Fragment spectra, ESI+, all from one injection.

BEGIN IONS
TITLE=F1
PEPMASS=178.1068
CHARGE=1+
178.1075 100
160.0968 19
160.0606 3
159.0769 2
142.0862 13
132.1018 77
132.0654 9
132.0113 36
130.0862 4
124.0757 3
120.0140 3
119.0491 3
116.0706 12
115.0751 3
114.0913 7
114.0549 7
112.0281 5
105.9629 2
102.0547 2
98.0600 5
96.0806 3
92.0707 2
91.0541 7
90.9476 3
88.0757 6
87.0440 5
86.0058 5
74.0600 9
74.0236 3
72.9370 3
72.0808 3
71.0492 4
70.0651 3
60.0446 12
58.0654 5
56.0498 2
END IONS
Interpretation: C7H16NO4+; most likely C7H15NO4 as [M+H]+. No structure assigned. Class: Carboxylic acids and derivatives. Retention time: 41 s.
Candidates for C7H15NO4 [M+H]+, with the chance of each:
- CC(NC(C)(C)C(=O)O)C(O)O, p=0.21
- 2-[[(2S)-1,1-dihydroxypropan-2-yl]amino]butanoic acid, CCC(NC(C)C(O)O)C(=O)O, p=0.18
- 2-(2,3-dihydroxypropylamino)butanoic acid, CCC(NCC(O)CO)C(=O)O, p=0.04
- other, p=0.57

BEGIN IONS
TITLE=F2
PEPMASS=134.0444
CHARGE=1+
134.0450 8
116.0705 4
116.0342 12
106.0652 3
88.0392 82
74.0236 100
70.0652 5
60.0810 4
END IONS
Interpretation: Composition C4H8NO4+; not identified further. Class: Carboxylic acids and derivatives. Retention time: 37 s.

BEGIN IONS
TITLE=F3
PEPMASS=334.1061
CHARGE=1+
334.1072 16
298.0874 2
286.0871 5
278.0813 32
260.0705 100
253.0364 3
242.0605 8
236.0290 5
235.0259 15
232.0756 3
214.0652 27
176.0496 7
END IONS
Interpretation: Level 4: C20H16NO4+. Retention time: 116 s.

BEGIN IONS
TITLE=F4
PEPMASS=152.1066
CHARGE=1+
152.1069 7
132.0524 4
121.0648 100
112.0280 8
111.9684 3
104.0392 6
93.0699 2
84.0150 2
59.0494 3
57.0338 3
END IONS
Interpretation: Composition C9H14NO+; not identified further. Retention time: 83 s.

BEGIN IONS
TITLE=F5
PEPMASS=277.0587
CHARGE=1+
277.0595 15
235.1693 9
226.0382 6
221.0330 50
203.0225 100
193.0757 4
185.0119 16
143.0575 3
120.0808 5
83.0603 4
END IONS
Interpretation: Not annotated. Retention time: 157 s.

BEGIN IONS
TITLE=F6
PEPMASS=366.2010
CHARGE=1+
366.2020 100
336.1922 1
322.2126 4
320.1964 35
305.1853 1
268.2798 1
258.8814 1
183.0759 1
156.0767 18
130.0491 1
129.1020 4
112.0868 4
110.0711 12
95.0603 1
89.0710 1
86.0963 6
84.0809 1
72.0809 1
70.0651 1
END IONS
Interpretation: Composition C18H28N3O5+; not identified further. Class: Carboxylic acids and derivatives. Retention time: 162 s.

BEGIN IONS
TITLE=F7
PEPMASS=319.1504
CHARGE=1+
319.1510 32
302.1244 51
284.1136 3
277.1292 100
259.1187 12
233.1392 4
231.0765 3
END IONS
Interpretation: Best ion formula, uncertain: C14H19N6O3+. Retention time: 165 s.

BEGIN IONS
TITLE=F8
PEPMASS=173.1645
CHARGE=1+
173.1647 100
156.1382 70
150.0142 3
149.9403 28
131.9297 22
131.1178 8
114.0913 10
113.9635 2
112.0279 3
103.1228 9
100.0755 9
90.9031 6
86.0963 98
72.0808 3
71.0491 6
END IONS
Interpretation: C9H21N2O+; most likely C9H20N2O as [M+H]+. No structure assigned. Class: Carboximidic acids and derivatives. Retention time: 133 s.
Candidates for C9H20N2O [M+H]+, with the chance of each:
- N-(5-aminopentyl)butanamide, CCCC(=O)NCCCCCN (in silico), p=0.11
- N-(5-aminopentyl)-2-methylpropanamide, CC(C)C(=O)NCCCCCN, p=0.05
- other, p=0.84

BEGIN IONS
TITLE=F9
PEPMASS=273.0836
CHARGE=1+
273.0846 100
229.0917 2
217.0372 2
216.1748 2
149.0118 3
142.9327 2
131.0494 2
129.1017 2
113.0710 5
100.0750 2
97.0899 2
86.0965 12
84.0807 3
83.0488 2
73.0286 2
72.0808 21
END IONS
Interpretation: Composition C12H14N2NaO4+; not identified further. Another ion of the same compound would help confirm this. Retention time: 164 s.

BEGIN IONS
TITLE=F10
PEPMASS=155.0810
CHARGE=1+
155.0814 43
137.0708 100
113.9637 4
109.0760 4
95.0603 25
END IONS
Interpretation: Composition C7H11N2O2+; not identified further. Retention time: 43 s.

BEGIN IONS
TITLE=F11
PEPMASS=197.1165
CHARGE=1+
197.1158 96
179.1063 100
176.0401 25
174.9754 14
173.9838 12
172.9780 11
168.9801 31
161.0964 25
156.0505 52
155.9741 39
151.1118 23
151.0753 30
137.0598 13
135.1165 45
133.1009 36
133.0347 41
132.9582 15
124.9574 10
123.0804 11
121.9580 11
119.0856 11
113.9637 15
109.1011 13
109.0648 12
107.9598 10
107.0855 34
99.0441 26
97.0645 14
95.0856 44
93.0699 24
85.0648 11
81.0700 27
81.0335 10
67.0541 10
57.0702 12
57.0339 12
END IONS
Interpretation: Composition C11H17O3+; not identified further. Retention time: 63 s.
Candidates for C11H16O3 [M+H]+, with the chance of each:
- Loliolide, CC1(C)CC(O)CC2(C)OC(=O)C=C12, p=0.38
- other, p=0.62

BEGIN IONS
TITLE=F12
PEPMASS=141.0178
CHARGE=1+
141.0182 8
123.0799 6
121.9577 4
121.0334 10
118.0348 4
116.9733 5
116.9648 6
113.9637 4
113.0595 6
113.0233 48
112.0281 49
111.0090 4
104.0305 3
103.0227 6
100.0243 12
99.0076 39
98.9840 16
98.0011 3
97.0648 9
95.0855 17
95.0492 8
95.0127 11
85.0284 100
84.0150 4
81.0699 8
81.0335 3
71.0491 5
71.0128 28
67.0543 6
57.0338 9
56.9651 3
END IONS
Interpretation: Composition C6H5O4+; not identified further. Retention time: 80 s.

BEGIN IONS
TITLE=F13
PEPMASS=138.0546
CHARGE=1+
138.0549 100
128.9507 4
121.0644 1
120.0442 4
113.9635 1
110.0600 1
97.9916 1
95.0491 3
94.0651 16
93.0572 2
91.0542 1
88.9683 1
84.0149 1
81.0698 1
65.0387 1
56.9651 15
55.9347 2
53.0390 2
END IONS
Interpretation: Composition C7H8NO2+; not identified further. Class: Benzene and substituted derivatives. Retention time: 153 s.

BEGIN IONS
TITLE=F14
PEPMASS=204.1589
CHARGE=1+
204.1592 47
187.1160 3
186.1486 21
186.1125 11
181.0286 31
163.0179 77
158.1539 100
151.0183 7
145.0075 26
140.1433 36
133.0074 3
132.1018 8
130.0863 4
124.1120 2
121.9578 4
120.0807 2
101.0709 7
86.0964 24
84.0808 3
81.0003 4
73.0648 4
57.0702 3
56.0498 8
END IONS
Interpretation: C10H22NO3+; most likely C10H21NO3 as [M+H]+. No structure assigned. Class: Carboxylic acids and derivatives. Retention time: 144 s.
Candidates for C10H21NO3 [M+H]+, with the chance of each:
- 2-(3-hydroxybutan-2-ylamino)-4-methylpentanoic acid, CC(C)CC(NC(C)C(C)O)C(=O)O, p=0.36
- CCC(C)C(NC(C)C(C)O)C(=O)O (in silico), p=0.05
- other, p=0.59

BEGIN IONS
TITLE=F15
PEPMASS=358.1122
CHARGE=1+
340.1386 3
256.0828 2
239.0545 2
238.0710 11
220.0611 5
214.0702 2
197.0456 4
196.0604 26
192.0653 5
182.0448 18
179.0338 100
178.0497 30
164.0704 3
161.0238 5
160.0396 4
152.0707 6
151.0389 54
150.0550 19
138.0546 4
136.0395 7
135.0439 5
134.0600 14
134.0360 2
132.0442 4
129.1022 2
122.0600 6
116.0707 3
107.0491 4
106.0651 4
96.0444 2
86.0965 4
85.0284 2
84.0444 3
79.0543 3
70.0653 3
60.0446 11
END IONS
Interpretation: Composition C15H20NO9+; not identified further. Class: Carboxylic acids and derivatives. Retention time: 156 s.

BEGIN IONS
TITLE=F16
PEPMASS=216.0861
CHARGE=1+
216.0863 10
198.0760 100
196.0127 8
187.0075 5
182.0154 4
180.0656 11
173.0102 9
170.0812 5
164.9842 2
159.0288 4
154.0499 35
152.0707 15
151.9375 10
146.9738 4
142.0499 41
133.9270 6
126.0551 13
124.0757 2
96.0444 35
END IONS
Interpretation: C9H14NO5+; most likely C9H13NO5 as [M+H]+. No structure assigned. Retention time: 93 s.
Candidates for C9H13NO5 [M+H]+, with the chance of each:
- O=C1C2CCC(O2)C(=O)N1CC(O)CO, p=0.38
- O=C1C2CCC(O2)C(=O)N1C(CO)CO, p=0.07
- CC1CC(=O)N(C(C(=O)O)C(C)O)C1=O, p=0.04
- other, p=0.51

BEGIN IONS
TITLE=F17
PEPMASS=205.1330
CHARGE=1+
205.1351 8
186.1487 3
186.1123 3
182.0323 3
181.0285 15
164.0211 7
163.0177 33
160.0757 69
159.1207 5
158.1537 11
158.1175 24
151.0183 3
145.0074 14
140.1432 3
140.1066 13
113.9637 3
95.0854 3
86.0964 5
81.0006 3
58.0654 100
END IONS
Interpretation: C12H17N2O+; most likely C12H16N2O as [M+H]+. No structure assigned. Class: Indoles and derivatives. Retention time: 136 s.
Candidates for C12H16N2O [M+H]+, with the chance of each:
- Bufotenine, CN(C)CCc1c[nH]c2ccc(O)cc12, p=0.23
- Psilocin, CN(C)CCc1c[nH]c2cccc(O)c12, p=0.09
- other, p=0.68

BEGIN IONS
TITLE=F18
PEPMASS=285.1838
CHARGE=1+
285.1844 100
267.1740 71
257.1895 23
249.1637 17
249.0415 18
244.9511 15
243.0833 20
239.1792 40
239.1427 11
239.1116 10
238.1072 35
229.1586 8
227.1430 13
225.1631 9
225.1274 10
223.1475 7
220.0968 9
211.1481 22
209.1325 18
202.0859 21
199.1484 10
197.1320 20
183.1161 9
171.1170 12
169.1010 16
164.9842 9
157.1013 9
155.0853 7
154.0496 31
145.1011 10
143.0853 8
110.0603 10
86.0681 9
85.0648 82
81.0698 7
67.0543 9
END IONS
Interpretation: Composition C19H25O2+; not identified further. Retention time: 143 s.

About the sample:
Species: Mandrillus sphinx
Acquired on: Q Exactive
Study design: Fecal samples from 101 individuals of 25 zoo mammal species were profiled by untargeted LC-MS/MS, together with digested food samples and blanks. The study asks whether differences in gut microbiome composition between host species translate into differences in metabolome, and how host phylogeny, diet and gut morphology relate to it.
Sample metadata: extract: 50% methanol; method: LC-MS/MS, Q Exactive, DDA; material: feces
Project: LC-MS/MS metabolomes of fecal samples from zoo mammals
